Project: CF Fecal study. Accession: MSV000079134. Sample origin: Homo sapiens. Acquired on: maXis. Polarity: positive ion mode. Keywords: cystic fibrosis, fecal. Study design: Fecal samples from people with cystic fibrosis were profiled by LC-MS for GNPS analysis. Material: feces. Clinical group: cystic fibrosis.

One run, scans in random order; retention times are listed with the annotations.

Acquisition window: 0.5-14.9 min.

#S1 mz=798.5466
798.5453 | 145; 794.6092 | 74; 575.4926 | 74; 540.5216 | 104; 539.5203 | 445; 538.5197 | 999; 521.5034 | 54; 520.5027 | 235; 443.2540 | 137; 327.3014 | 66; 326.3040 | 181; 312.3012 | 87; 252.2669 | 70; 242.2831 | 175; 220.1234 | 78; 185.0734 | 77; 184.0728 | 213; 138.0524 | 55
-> C40H81NO12P+; most likely C40H80NO12P as [M+H]+. No structure assigned. Class: Sphingolipids. tR 13.64 min.

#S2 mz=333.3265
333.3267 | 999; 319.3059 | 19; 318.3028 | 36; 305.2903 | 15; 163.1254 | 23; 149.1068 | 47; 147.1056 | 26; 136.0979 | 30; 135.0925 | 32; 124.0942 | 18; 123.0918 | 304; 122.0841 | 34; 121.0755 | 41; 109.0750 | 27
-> Assigned ions: 149.1068 C9H13N2+, 123.0918 C7H11N2+, 121.0755 C7H9N2+, 109.0750 C6H9N2+. Composition C22H41N2+; not identified further. tR 12.38 min.
Candidates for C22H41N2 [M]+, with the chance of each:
N,N-dimethyl-1-pentadecylpyridin-1-ium-4-amine, CCCCCCCCCCCCCCC[n+]1ccc(N(C)C)cc1, p=0.30
other, p=0.70

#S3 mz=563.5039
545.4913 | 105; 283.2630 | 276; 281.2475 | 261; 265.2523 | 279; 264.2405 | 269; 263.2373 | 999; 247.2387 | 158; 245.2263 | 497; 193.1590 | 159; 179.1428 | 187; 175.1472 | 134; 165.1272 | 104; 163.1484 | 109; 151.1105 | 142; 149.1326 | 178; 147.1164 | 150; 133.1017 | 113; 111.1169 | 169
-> Main product ions: 265.2523 C18H33O+, 263.2373 C18H31O+, 245.2263 C18H29+. Composition C36H67O4+; not identified further. Class: Fatty Acyls. tR 12.38 min.

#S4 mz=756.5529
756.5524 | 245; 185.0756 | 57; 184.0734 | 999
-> C42H79NO8P+; most likely C42H78NO8P as [M+H]+. No structure assigned. Class: Glycerophospholipids. tR 13.63 min.

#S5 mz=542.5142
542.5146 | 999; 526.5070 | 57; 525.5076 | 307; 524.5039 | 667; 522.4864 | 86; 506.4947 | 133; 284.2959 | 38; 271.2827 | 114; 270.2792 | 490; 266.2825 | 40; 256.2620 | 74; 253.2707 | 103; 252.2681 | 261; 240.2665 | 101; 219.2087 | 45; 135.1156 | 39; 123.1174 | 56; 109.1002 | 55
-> Assigned ions: 524.5039 C33H66NO3+, 506.4947 C33H64NO2+, 270.2792 C17H36NO+, 252.2681 C17H34N+. C33H68NO4+; most likely C33H67NO4 as [M+H]+. No structure assigned. Class: Sphingolipids. tR 12.33 min.

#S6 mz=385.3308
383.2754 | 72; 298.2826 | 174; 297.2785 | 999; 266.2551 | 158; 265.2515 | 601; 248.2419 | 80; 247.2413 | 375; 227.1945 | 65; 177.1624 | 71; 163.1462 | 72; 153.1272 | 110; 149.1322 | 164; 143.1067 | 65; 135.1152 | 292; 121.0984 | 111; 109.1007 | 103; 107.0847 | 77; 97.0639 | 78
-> Fragment formulas: 297.2785 C19H37O2+, 265.2515 C18H33O+, 153.1272 C10H17O+, 149.1322 C11H17+, 109.1007 C8H13+, 97.0639 C6H9O+. C23H45O4+; most likely C23H44O4 as [M+H]+. No structure assigned. Class: Fatty Acyls. tR 11.53 min.
Candidates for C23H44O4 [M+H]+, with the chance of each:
CCCCCCCCCC(CCCCCCCC(=O)OC)OC(=O)CCC (in silico), p=0.15
CCCCCCCCC(CCCCCCCCC(=O)OC)OC(=O)CCC (in silico), p=0.03
other, p=0.82

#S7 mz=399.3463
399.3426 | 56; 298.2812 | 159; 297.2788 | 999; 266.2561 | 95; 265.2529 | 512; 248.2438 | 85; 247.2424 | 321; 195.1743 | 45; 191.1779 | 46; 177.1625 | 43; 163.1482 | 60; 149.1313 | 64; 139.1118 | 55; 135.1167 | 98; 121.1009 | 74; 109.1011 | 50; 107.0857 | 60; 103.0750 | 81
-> C24H47O4+; most likely C24H46O4 as [M+H]+. No structure assigned. Class: Fatty Acyls. tR 11.81 min.

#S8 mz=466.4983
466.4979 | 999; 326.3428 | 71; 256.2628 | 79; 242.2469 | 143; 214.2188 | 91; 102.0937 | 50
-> Assigned ions: 326.3428 C21H44NO+, 256.2628 C16H34NO+, 242.2469 C15H32NO+. Composition C31H64NO+; not identified further. tR 12.17 min.
Candidates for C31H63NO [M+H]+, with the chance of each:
N-methyl-N-octadecyldodecanamide, CCCCCCCCCCCCCCCCCCN(C)C(=O)CCCCCCCCCCC, p=0.22
other, p=0.78

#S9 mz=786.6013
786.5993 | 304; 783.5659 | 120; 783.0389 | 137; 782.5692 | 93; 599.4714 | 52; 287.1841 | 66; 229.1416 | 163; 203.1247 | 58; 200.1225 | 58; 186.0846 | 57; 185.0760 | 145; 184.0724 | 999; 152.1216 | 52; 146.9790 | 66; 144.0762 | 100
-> Main product ions: 287.1841 C15H27O5+, 229.1416 C12H21O4+, 184.0724 C5H15NO4P+. Composition C44H85NO8P+; not identified further. Class: Glycerophospholipids. tR 11.99 min.

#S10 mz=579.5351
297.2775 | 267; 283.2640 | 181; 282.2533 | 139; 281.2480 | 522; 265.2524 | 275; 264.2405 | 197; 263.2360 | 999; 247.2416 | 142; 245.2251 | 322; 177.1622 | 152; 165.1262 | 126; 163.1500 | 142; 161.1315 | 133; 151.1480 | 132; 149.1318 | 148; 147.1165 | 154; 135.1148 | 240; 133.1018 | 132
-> Fragments: 297.2775 C19H37O2+, 283.2640 C18H35O2+, 281.2480 C18H33O2+, 265.2524 C18H33O+, 263.2360 C18H31O+, 245.2251 C18H29+. Composition C37H71O4+; not identified further. tR 12.57 min.

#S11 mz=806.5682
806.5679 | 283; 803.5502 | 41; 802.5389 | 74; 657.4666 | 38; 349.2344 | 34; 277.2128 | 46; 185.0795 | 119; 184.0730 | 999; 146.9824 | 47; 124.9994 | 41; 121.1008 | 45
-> Peaks explained: 185.0795 C9H13O4+, 184.0730 C5H15NO4P+, 121.1008 C9H13+. C46H81NO8P+; most likely C46H80NO8P as [M+H]+. No structure assigned. Class: Glycerophospholipids. tR 11.72 min.

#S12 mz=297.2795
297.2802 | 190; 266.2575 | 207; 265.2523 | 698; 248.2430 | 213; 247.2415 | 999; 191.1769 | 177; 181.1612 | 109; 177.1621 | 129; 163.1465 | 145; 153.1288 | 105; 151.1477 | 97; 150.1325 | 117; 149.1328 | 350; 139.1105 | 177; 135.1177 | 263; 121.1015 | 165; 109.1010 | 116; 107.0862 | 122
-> Composition C19H37O2+; not identified further. Possibly formed in the source. tR 11.81 min.

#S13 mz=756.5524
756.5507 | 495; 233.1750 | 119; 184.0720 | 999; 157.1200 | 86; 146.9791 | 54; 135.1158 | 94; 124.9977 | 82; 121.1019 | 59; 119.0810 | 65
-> Fragment formulas: 233.1750 C12H25O4+, 184.0720 C5H15NO4P+, 135.1158 C10H15+. Composition C42H79NO8P+; not identified further. Class: Glycerophospholipids. tR 12.48 min.

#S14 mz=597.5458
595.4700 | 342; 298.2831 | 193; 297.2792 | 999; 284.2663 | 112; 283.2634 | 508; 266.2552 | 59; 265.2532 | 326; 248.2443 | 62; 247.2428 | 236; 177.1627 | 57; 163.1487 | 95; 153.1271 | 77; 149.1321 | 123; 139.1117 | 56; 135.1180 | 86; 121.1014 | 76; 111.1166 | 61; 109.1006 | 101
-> Fragments: 297.2792 C19H37O2+, 283.2634 C18H35O2+, 265.2532 C18H33O+, 247.2428 C18H31+, 149.1321 C11H17+, 109.1006 C8H13+. C37H73O5+; most likely C37H72O5 as [M+H]+. No structure assigned. Class: Fatty Acyls. tR 12.52 min.
Candidates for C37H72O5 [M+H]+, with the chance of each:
(18-methoxy-18-oxooctadecan-7-yl) 12-hydroxyoctadecanoate, CCCCCCC(O)CCCCCCCCCCC(=O)OC(CCCCCC)CCCCCCCCCCC(=O)OC, p=0.10
CCCCCCCCC(CCCCCCCCC(=O)OC)OC(=O)CCCCCCCCCCC(O)CCCCCC (in silico), p=0.03
other, p=0.87

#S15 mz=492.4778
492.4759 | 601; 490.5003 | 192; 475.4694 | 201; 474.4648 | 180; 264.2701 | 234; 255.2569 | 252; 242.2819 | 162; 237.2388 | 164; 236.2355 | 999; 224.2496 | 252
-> Main product ions: 474.4648 C32H60NO+, 236.2355 C16H30N+. Composition C32H62NO2+; not identified further. tR 12.68 min.

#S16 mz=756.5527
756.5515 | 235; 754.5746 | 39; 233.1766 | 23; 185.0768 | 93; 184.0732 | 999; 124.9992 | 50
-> Main product ions: 184.0732 C5H15NO4P+, 124.9992 C2H6O4P+. Level 3: PC 34:3 | C42H78NO8P | [M+H]+. tR 11.86 min.

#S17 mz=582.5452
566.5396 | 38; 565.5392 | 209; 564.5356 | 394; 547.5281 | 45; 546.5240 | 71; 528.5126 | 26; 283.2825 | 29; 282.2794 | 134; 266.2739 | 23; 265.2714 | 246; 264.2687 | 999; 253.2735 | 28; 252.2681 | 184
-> Main product ions: 564.5356 C36H70NO3+, 282.2794 C18H36NO+, 264.2687 C18H34N+, 252.2681 C17H34N+. C36H72NO4+; most likely C36H71NO4 as [M+H]+. No structure assigned. Class: Sphingolipids. tR 11.93 min.

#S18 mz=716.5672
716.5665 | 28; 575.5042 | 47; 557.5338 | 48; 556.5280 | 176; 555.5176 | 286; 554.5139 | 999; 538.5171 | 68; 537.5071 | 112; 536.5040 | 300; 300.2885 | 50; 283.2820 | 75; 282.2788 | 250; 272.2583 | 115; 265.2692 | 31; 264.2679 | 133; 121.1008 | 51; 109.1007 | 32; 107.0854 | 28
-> Assigned ions: 556.5280 C34H70NO4+, 554.5139 C34H68NO4+, 536.5040 C34H66NO3+, 282.2788 C18H36NO+, 272.2583 C16H34NO2+, 264.2679 C18H34N+. [M+H-H2O]+ of HexCer 34:0;O4, C40H79NO10. tR 11.66 min.

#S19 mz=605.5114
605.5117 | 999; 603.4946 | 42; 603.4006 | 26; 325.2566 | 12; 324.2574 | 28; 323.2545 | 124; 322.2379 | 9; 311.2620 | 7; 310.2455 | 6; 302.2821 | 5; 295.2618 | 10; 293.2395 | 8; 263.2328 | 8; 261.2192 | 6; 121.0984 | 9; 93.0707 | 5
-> C36H70NaO5+; most likely C36H70O5 as [M+Na]+. No structure assigned. Class: Fatty Acyls. This ion alone may not settle the call. tR 13.03 min.

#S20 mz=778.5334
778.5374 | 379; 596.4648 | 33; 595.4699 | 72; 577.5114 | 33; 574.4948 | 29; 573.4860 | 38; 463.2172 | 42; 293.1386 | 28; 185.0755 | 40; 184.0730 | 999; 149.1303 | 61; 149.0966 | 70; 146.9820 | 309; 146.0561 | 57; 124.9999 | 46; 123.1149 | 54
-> [M+H]+ of PC 36:6, C44H76NO8P. tR 13.59 min.

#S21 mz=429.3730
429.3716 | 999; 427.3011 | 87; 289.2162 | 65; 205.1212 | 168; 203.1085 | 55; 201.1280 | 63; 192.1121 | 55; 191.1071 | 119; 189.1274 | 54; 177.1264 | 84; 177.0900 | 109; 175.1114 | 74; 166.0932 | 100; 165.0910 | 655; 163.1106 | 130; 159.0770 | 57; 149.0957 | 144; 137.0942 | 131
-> Fragments: 205.1212 C13H17O2+, 165.0910 C10H13O2+. Composition C29H49O2+; not identified further. tR 12.26 min.

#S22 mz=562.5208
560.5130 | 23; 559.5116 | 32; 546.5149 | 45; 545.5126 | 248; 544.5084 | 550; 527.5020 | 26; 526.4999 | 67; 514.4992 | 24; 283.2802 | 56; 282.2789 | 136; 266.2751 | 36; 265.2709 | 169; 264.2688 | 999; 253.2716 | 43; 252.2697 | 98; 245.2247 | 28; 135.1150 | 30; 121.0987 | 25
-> Main product ions: 544.5084 C36H66NO2+, 264.2688 C18H34N+. Cer 18:1;O2/18:2, C36H67NO3, [M+H]+; ceramide by its class-specific fragments. tR 12.91 min.

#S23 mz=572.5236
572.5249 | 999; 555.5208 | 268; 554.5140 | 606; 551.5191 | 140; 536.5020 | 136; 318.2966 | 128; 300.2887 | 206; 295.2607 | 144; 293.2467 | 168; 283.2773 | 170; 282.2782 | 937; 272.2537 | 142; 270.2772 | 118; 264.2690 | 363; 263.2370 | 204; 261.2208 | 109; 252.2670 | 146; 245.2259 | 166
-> C34H70NO5+; most likely C34H69NO5 as [M+H]+. No structure assigned. tR 12.47 min.

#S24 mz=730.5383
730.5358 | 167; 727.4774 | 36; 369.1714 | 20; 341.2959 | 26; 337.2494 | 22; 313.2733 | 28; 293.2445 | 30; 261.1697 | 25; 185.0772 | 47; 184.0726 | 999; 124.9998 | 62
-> Fragment formulas: 184.0726 C5H15NO4P+, 124.9998 C2H6O4P+. [M+H]+ of PC 32:2, C40H76NO8P (rule-based lipid annotation). tR 11.58 min.
